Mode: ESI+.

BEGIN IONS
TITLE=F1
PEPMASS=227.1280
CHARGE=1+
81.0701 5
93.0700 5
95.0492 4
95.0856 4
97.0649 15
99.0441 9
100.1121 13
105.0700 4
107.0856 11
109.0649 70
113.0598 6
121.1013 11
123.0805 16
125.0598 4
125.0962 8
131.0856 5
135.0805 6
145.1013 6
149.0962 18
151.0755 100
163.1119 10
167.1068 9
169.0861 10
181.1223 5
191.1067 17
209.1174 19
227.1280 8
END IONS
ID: Composition C12H19O4+; not identified further. Elutes at 5.1 min.
Assigned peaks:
  227.1280 C12H19O4+ precursor
  209.1174 C12H17O3+
  191.1067 C12H15O2+
  181.1223 C11H17O2+
  169.0861 C9H13O3+
  167.1068 C10H15O2+
  163.1119 C11H15O+
  151.0755 C9H11O2+
  149.0962 C10H13O+
  145.1013 C11H13+
  135.0805 C9H11O+
  131.0856 C10H11+
  125.0962 C8H13O+
  125.0598 C7H9O2+
  113.0598 C6H9O2+
  109.0649 C7H9O+
  107.0856 C8H11+
  105.0700 C8H9+
  99.0441 C5H7O2+
  97.0649 C6H9O+
  95.0856 C7H11+
  95.0492 C6H7O+
  93.0700 C7H9+
  81.0701 C6H9+

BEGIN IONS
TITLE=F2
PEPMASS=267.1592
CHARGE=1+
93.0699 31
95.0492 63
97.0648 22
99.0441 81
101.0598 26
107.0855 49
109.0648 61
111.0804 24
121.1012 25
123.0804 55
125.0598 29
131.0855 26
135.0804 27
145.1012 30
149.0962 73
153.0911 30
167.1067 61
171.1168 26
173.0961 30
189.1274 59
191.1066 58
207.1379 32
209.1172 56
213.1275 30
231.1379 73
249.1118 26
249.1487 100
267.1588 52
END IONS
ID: Composition C15H23O4+; not identified further. Elutes at 5.2 min.
Assigned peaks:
  267.1588 C15H23O4+ precursor
  249.1487 C15H21O3+
  231.1379 C15H19O2+
  213.1275 C15H17O+
  209.1172 C12H17O3+
  207.1379 C13H19O2+
  191.1066 C12H15O2+
  189.1274 C13H17O+
  173.0961 C12H13O+
  171.1168 C13H15+
  167.1067 C10H15O2+
  153.0911 C9H13O2+
  149.0962 C10H13O+
  145.1012 C11H13+
  135.0804 C9H11O+
  131.0855 C10H11+
  125.0598 C7H9O2+
  111.0804 C7H11O+
  109.0648 C7H9O+
  107.0855 C8H11+
  101.0598 C5H9O2+
  99.0441 C5H7O2+
  97.0648 C6H9O+
  95.0492 C6H7O+
  93.0699 C7H9+

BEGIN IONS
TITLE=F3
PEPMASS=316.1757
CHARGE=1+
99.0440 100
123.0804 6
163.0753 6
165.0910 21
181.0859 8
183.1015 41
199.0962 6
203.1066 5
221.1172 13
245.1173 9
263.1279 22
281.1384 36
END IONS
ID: Composition C15H26NO6+; not identified further. Elutes at 5.1 min.
Assigned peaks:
  281.1384 C15H21O5+
  263.1279 C15H19O4+
  245.1173 C15H17O3+
  221.1172 C13H17O3+
  203.1066 C13H15O2+
  199.0962 C10H15O4+
  183.1015 C10H15O3+
  181.0859 C10H13O3+
  165.0910 C10H13O2+
  163.0753 C10H11O2+
  99.0440 C5H7O2+

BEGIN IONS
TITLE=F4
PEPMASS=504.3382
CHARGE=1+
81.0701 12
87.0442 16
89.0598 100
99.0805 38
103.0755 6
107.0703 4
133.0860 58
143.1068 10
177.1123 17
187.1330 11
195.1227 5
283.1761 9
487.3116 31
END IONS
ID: Ion C22H50NO11+, likely [M+NH4]+ of C22H46O11; structure open. Class: Organooxygen compounds. Elutes at 5.1 min.
Assigned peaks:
  487.3116 C22H47O11+
  283.1761 C12H27O7+
  195.1227 C8H19O5+
  187.1330 C10H19O3+
  177.1123 C8H17O4+
  143.1068 C8H15O2+
  107.0703 C4H11O3+
  103.0755 C5H11O2+
  99.0805 C6H11O+
  89.0598 C4H9O2+
  87.0442 C4H7O2+
  81.0701 C6H9+

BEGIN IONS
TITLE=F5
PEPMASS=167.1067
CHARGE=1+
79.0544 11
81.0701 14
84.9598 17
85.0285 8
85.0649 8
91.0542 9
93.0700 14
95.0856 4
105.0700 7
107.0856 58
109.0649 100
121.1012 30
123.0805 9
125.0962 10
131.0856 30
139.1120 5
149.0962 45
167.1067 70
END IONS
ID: Composition C10H15O2+; not identified further. Elutes at 5.2 min.
Assigned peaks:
  167.1067 C10H15O2+ precursor
  149.0962 C10H13O+
  139.1120 C9H15O+
  131.0856 C10H11+
  125.0962 C8H13O+
  109.0649 C7H9O+
  107.0856 C8H11+
  105.0700 C8H9+
  95.0856 C7H11+
  93.0700 C7H9+
  91.0542 C7H7+
  85.0649 C5H9O+
  85.0285 C4H5O2+
  81.0701 C6H9+
  79.0544 C6H7+

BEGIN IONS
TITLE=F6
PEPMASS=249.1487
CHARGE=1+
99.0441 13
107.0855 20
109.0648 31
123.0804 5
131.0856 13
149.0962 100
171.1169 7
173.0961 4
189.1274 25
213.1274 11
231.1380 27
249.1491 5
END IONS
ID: Composition C15H21O3+; not identified further. Elutes at 5.1 min.
Assigned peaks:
  249.1491 C15H21O3+ precursor
  231.1380 C15H19O2+
  213.1274 C15H17O+
  189.1274 C13H17O+
  173.0961 C12H13O+
  171.1169 C13H15+
  149.0962 C10H13O+
  131.0856 C10H11+
  109.0648 C7H9O+
  107.0855 C8H11+
  99.0441 C5H7O2+

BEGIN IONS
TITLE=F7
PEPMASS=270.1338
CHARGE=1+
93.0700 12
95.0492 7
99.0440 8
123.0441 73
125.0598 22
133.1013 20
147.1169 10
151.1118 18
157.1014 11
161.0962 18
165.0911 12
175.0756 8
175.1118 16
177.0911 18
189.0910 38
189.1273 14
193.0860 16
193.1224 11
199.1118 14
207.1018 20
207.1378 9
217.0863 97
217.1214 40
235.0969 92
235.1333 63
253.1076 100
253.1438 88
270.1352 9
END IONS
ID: Ion C13H20NO5+, likely [M+NH4]+ of C13H16O5; structure open. Elutes at 5.1 min.
Assigned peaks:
  270.1352 C13H20NO5+ precursor
  253.1076 C13H17O5+
  235.0969 C13H15O4+
  217.0863 C13H13O3+
  207.1018 C12H15O3+
  193.1224 C12H17O2+
  193.0860 C11H13O3+
  189.0910 C12H13O2+
  177.0911 C11H13O2+
  175.1118 C12H15O+
  175.0756 C11H11O2+
  165.0911 C10H13O2+
  161.0962 C11H13O+
  157.1014 C12H13+
  151.1118 C10H15O+
  147.1169 C11H15+
  125.0598 C7H9O2+
  123.0441 C7H7O2+
  99.0440 C5H7O2+
  95.0492 C6H7O+
  93.0700 C7H9+

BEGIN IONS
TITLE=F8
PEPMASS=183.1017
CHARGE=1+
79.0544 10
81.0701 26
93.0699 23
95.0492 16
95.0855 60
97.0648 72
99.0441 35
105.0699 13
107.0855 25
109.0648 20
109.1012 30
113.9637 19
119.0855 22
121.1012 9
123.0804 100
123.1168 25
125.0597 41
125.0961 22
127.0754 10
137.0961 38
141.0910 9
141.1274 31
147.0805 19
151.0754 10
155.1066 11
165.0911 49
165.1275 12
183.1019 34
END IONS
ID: Composition C10H15O3+; not identified further. Elutes at 5.2 min.
Assigned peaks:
  183.1019 C10H15O3+ precursor
  165.0911 C10H13O2+
  155.1066 C9H15O2+
  151.0754 C9H11O2+
  147.0805 C10H11O+
  141.0910 C8H13O2+
  137.0961 C9H13O+
  127.0754 C7H11O2+
  125.0961 C8H13O+
  125.0597 C7H9O2+
  119.0855 C9H11+
  109.1012 C8H13+
  109.0648 C7H9O+
  107.0855 C8H11+
  105.0699 C8H9+
  99.0441 C5H7O2+
  97.0648 C6H9O+
  95.0855 C7H11+
  95.0492 C6H7O+
  93.0699 C7H9+
  81.0701 C6H9+
  79.0544 C6H7+

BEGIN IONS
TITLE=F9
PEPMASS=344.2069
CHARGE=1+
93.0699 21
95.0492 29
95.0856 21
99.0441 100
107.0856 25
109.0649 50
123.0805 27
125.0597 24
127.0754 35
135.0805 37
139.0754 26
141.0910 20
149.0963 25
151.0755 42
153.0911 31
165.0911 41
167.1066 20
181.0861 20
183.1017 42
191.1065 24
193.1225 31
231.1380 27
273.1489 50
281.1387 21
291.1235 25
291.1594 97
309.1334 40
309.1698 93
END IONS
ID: Ion C17H30NO6+, likely [M+NH4]+ of C17H26O6; structure open. Elutes at 5.1 min.
Assigned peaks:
  309.1698 C17H25O5+
  291.1594 C17H23O4+
  281.1387 C15H21O5+
  273.1489 C17H21O3+
  231.1380 C15H19O2+
  193.1225 C12H17O2+
  183.1017 C10H15O3+
  181.0861 C10H13O3+
  167.1066 C10H15O2+
  165.0911 C10H13O2+
  153.0911 C9H13O2+
  151.0755 C9H11O2+
  149.0963 C10H13O+
  141.0910 C8H13O2+
  139.0754 C8H11O2+
  135.0805 C9H11O+
  127.0754 C7H11O2+
  125.0597 C7H9O2+
  109.0649 C7H9O+
  107.0856 C8H11+
  99.0441 C5H7O2+
  95.0856 C7H11+
  95.0492 C6H7O+
  93.0699 C7H9+

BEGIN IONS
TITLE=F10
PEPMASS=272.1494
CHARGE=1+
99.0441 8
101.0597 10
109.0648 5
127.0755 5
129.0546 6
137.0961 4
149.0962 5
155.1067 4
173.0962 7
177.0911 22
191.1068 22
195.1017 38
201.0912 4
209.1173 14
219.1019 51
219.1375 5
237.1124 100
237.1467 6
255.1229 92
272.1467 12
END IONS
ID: Ion C13H22NO5+, likely [M+NH4]+ of C13H18O5; structure open. Elutes at 5.1 min.
Assigned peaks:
  272.1467 C13H22NO5+ precursor
  255.1229 C13H19O5+
  237.1124 C13H17O4+
  219.1019 C13H15O3+
  209.1173 C12H17O3+
  201.0912 C13H13O2+
  195.1017 C11H15O3+
  191.1068 C12H15O2+
  177.0911 C11H13O2+
  173.0962 C12H13O+
  155.1067 C9H15O2+
  149.0962 C10H13O+
  137.0961 C9H13O+
  129.0546 C6H9O3+
  127.0755 C7H11O2+
  109.0648 C7H9O+
  101.0597 C5H9O2+
  99.0441 C5H7O2+

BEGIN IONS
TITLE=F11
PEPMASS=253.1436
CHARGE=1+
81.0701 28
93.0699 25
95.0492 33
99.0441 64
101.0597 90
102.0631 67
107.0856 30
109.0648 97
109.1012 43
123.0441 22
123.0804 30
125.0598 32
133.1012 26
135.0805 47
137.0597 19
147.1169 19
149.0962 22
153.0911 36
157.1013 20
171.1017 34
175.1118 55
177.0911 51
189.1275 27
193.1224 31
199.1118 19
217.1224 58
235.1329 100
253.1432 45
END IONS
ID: Composition C14H21O4+; not identified further. Elutes at 5.1 min.
Assigned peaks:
  253.1432 C14H21O4+ precursor
  235.1329 C14H19O3+
  217.1224 C14H17O2+
  199.1118 C14H15O+
  193.1224 C12H17O2+
  189.1275 C13H17O+
  177.0911 C11H13O2+
  175.1118 C12H15O+
  171.1017 C9H15O3+
  157.1013 C12H13+
  153.0911 C9H13O2+
  149.0962 C10H13O+
  147.1169 C11H15+
  137.0597 C8H9O2+
  135.0805 C9H11O+
  125.0598 C7H9O2+
  123.0441 C7H7O2+
  109.1012 C8H13+
  109.0648 C7H9O+
  107.0856 C8H11+
  101.0597 C5H9O2+
  99.0441 C5H7O2+
  95.0492 C6H7O+
  93.0699 C7H9+
  81.0701 C6H9+

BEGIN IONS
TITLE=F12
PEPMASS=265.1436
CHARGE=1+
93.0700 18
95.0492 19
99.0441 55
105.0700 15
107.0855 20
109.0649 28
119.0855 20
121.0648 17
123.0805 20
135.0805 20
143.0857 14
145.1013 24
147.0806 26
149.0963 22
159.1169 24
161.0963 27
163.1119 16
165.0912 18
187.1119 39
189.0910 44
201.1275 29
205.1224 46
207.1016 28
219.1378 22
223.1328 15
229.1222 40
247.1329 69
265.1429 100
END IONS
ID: Composition C15H21O4+; not identified further. Elutes at 5.1 min.
Assigned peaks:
  265.1429 C15H21O4+ precursor
  247.1329 C15H19O3+
  229.1222 C15H17O2+
  223.1328 C13H19O3+
  219.1378 C14H19O2+
  207.1016 C12H15O3+
  205.1224 C13H17O2+
  201.1275 C14H17O+
  189.0910 C12H13O2+
  187.1119 C13H15O+
  165.0912 C10H13O2+
  163.1119 C11H15O+
  161.0963 C11H13O+
  159.1169 C12H15+
  149.0963 C10H13O+
  147.0806 C10H11O+
  145.1013 C11H13+
  143.0857 C11H11+
  135.0805 C9H11O+
  121.0648 C8H9O+
  119.0855 C9H11+
  109.0649 C7H9O+
  107.0855 C8H11+
  105.0700 C8H9+
  99.0441 C5H7O2+
  95.0492 C6H7O+
  93.0700 C7H9+

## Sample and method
Source given for the study: environmental samples
Acquired on: Q Exactive
Preparation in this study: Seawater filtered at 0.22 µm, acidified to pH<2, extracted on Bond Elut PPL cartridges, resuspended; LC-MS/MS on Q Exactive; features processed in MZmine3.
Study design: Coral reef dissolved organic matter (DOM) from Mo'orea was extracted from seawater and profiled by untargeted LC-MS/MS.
Method: Q Exactive LC-MS/MS, PPL extract
Setting: coral reef, Mo'orea
Material: seawater DOM (PPL extract)
Data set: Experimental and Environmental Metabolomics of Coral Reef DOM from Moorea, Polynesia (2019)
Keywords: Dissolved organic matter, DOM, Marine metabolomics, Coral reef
